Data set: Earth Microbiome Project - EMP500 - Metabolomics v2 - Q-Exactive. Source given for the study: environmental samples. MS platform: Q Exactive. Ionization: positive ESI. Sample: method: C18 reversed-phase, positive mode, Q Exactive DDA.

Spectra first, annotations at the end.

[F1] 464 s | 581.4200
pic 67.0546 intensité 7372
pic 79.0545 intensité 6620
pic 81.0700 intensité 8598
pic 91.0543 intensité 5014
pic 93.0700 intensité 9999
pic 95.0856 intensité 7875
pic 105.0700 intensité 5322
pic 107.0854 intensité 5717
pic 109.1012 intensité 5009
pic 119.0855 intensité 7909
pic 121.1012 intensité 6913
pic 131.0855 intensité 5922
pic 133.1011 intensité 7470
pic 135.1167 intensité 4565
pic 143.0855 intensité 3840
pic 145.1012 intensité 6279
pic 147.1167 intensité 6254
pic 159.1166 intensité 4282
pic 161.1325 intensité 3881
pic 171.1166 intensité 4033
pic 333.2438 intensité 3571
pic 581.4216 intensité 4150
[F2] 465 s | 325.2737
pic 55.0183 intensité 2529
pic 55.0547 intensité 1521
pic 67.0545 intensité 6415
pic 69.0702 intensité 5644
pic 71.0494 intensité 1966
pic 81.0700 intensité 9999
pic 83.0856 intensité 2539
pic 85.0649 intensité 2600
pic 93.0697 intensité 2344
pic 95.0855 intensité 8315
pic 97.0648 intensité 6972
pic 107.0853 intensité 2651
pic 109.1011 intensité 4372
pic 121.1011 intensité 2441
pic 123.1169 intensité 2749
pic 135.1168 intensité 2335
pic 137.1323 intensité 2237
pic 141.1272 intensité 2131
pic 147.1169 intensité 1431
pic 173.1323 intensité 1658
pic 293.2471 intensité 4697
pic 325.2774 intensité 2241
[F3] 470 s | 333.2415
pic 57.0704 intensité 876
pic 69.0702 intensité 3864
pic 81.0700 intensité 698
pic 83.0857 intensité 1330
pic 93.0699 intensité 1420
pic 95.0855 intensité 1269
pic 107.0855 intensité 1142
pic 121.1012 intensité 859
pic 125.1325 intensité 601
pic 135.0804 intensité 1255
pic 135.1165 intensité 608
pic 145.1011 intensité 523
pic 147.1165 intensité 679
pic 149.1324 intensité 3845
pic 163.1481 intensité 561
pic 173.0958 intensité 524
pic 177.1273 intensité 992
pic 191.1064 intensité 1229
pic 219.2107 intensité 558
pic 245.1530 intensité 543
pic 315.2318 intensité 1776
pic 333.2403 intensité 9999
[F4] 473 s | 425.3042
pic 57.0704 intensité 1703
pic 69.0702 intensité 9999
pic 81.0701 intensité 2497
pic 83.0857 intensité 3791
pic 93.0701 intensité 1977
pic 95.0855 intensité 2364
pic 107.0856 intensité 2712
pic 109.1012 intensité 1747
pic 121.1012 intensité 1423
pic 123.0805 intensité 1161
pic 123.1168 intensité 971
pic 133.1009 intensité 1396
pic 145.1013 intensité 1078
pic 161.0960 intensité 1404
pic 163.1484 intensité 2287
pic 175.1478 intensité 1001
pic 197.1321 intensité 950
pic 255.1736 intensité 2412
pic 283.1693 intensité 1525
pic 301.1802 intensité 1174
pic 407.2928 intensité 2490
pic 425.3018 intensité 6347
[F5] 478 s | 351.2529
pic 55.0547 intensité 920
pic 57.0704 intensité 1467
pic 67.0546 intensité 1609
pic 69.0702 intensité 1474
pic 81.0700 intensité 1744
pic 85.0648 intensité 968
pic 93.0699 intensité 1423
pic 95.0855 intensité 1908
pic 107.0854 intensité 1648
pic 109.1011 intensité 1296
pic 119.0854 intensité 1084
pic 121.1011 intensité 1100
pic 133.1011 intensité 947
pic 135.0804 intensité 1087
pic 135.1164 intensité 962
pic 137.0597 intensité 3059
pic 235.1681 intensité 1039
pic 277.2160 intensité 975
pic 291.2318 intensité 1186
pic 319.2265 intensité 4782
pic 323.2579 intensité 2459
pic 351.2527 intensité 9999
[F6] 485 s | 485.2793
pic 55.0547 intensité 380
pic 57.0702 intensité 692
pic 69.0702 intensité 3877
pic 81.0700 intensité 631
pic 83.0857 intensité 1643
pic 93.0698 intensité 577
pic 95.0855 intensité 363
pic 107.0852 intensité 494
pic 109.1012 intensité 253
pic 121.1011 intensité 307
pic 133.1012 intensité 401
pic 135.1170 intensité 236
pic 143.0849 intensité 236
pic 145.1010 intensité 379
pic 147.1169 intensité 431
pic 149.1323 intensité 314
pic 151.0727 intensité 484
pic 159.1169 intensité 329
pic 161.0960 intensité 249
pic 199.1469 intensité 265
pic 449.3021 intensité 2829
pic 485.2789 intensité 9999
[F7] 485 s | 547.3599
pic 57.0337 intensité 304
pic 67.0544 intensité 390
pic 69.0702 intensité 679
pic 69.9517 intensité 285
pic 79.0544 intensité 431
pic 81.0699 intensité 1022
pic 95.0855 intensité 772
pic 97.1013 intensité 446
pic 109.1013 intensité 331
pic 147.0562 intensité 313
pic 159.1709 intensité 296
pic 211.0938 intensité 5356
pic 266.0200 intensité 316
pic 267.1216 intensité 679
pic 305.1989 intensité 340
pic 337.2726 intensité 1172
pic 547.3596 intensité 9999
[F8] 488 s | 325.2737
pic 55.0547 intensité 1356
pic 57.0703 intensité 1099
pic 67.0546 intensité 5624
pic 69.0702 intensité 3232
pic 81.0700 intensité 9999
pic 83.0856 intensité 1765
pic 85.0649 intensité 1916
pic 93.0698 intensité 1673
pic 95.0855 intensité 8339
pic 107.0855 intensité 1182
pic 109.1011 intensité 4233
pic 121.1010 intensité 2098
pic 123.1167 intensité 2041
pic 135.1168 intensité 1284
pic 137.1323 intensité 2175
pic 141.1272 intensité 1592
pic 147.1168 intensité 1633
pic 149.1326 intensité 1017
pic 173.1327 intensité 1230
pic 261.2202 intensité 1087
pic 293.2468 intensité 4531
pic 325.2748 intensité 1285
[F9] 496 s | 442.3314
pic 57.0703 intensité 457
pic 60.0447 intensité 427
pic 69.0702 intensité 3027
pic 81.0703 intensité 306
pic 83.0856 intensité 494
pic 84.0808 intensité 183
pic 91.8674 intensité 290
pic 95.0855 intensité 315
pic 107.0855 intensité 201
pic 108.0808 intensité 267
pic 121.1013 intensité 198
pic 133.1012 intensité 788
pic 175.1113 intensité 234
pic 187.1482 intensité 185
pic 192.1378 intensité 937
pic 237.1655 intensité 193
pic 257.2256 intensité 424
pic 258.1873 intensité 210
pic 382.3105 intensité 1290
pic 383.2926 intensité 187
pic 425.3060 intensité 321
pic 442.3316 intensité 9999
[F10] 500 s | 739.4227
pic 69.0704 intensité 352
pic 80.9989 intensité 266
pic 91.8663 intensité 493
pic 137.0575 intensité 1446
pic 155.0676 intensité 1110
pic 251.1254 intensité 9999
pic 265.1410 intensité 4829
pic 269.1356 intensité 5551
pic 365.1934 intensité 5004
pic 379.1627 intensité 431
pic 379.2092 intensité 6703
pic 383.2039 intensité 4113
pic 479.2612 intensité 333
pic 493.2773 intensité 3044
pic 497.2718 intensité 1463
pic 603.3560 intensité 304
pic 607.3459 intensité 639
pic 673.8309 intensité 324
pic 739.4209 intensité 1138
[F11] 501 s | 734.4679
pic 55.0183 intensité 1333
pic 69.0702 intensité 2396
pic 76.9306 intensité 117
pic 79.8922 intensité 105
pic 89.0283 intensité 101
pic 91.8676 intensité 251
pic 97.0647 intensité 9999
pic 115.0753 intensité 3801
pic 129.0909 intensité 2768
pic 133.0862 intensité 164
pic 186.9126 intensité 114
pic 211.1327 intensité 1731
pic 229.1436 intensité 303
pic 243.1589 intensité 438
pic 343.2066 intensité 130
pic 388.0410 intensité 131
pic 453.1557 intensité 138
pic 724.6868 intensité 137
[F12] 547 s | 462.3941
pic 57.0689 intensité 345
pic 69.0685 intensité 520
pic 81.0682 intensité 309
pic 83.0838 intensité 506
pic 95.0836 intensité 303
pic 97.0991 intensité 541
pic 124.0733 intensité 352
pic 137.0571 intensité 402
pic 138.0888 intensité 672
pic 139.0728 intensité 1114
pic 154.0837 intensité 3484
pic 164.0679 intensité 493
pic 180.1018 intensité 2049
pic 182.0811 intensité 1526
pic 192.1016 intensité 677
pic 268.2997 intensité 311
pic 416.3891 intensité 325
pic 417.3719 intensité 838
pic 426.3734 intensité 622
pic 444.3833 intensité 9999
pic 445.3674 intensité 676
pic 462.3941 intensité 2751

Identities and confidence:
F1 (581.4200): Composition C37H57O5+; not identified further.
Peak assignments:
581.4216 C37H57O5+ precursor
171.1166 C13H15+
161.1325 C12H17+
159.1166 C12H15+
145.1012 C11H13+
143.0855 C11H11+
131.0855 C10H11+
119.0855 C9H11+
109.1012 C8H13+
107.0854 C8H11+
105.0700 C8H9+
95.0856 C7H11+
93.0700 C7H9+
91.0543 C7H7+
81.0700 C6H9+
79.0545 C6H7+
67.0546 C5H7+
F2 (325.2737): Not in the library, but it fragments like FA 20:3 offset by +18.0106 = +H2O. 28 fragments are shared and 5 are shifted. That gives C20H37O3+. Most simply water added: a hydrated form, or a less dehydrated ion of the same compound, position undetermined. Treat the relationship as a lead only.
Peak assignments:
325.2774 C20H37O3+ precursor
173.1323 C13H17+
141.1272 C9H17O+
137.1323 C10H17+
123.1169 C9H15+
109.1011 C8H13+
107.0853 C8H11+
97.0648 C6H9O+
95.0855 C7H11+
93.0697 C7H9+
85.0649 C5H9O+
83.0856 C6H11+
81.0700 C6H9+
69.0702 C5H9+
67.0545 C5H7+
55.0547 C4H7+
F3 (333.2415): Level 3: related to FA 18:4, with +C3H4O (+56.0262 Da). 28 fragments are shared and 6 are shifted. Ion C21H33O3+, neutral C21H32O3. Treat the relationship as a lead only.
Peak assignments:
333.2403 C21H33O3+ precursor
315.2318 C21H31O2+ loss of H2O
191.1064 C12H15O2+
177.1273 C12H17O+
163.1481 C12H19+
149.1324 C11H17+
145.1011 C11H13+
135.0804 C9H11O+
107.0855 C8H11+
95.0855 C7H11+
93.0699 C7H9+
83.0857 C6H11+
81.0700 C6H9+
69.0702 C5H9+
57.0704 C4H9+
F4 (425.3042): Not annotated.
F5 (351.2529): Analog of FA 18:3;O; mass difference +56.0262, +C3H4O. (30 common, 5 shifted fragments) That gives C21H34O4 ([M+H]+). Treat the relationship as a lead only.
Peak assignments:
351.2527 C21H35O4+ precursor
277.2160 C18H29O2+ loss of C3H6O2
137.0597 C8H9O2+
135.0804 C9H11O+
119.0854 C9H11+
109.1011 C8H13+
107.0854 C8H11+
95.0855 C7H11+
93.0699 C7H9+
81.0700 C6H9+
69.0702 C5H9+
67.0546 C5H7+
57.0704 C4H9+
55.0547 C4H7+
F6 (485.2793): Likely formula C28H43ClO3 ([M+Na]+, ion C28H43ClNaO3+).
Peak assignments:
485.2789 C28H43ClNaO3+ precursor
449.3021 C28H42NaO3+ loss of HCl
161.0960 C11H13O+
159.1169 C12H15+
151.0727 C7H12NaO2+
149.1323 C11H17+
145.1010 C11H13+
143.0849 C11H11+
109.1012 C8H13+
107.0852 C8H11+
95.0855 C7H11+
93.0698 C7H9+
83.0857 C6H11+
81.0700 C6H9+
69.0702 C5H9+
57.0702 C4H9+
55.0547 C4H7+
Possible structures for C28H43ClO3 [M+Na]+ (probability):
Yonarasterol G, CC(C)C(C)C=CC(C)C1CCC2C3CC(Cl)C4(O)CC=CC(=O)C4(C)C3C(O)CC12C (0.19)
other (0.81)
F7 (547.3599): Likely formula C30H52O7 ([M+Na]+, ion C30H52NaO7+). Estimated probability 0.96.
Peak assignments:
547.3596 C30H52NaO7+ precursor
337.2726 C21H37O3+
267.1216 C14H19O5+
211.0938 C9H16NaO4+
109.1013 C8H13+
97.1013 C7H13+
95.0855 C7H11+
81.0699 C6H9+
79.0544 C6H7+
69.0702 C5H9+
67.0544 C5H7+
57.0337 C3H5O+
F8 (325.2737): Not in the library, but it fragments like FA 18:3 ethyl ester offset by +18.0106 = +H2O. (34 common, 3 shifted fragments) That gives C20H37O3+. Probably water added: a hydrated form, or a less dehydrated ion of the same compound; the site is not known. The link is tentative.
Peak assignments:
325.2748 C20H37O3+ precursor
261.2202 C18H29O+ loss of C2H8O2
173.1327 C13H17+
149.1326 C11H17+
141.1272 C9H17O+
137.1323 C10H17+
123.1167 C9H15+
109.1011 C8H13+
107.0855 C8H11+
95.0855 C7H11+
93.0698 C7H9+
85.0649 C5H9O+
83.0856 C6H11+
81.0700 C6H9+
69.0702 C5H9+
67.0546 C5H7+
57.0703 C4H9+
55.0547 C4H7+
F9 (442.3314): Composition C28H44NO3+; not identified further. Estimated probability 0.99.
Peak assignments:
442.3316 C28H44NO3+ precursor
425.3060 C28H41O3+ loss of NH3
382.3105 C26H40NO+ loss of C2H4O2
257.2256 C19H29+
192.1378 C12H18NO+
187.1482 C14H19+
175.1113 C12H15O+
108.0808 C7H10N+
107.0855 C8H11+
95.0855 C7H11+
84.0808 C5H10N+
83.0856 C6H11+
81.0703 C6H9+
69.0702 C5H9+
60.0447 C2H6NO+
57.0703 C4H9+
F10 (739.4227): Likely formula C37H64O13 ([M+Na]+, ion C37H64NaO13+). Estimated probability 0.97.
Peak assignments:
739.4209 C37H64NaO13+ precursor
607.3459 C31H52NaO10+
497.2718 C24H42NaO9+
493.2773 C25H42NaO8+
383.2039 C18H32NaO7+
379.2092 C19H32NaO6+
365.1934 C18H30NaO6+
269.1356 C12H22NaO5+
265.1410 C13H22NaO4+
251.1254 C12H20NaO4+
155.0676 C6H12NaO3+
137.0575 C6H10NaO2+
F11 (734.4679): Likely formula C37H64O13 ([M+NH4]+, ion C37H68NO13+).
Peak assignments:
243.1589 C13H23O4+
211.1327 C12H19O3+
129.0909 C7H13O2+
115.0753 C6H11O2+
97.0647 C6H9O+
69.0702 C5H9+
55.0183 C3H3O+
F12 (462.3941): Composition C29H52NO3+; not identified further. Estimated probability 0.92.
Peak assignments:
462.3941 C29H52NO3+ precursor
445.3674 C29H49O3+ loss of NH3
444.3833 C29H50NO2+ loss of H2O
426.3734 C29H48NO+ loss of 2 H2O
417.3719 C28H49O2+ loss of CH3NO
192.1016 C11H14NO2+
182.0811 C9H12NO3+
180.1018 C10H14NO2+
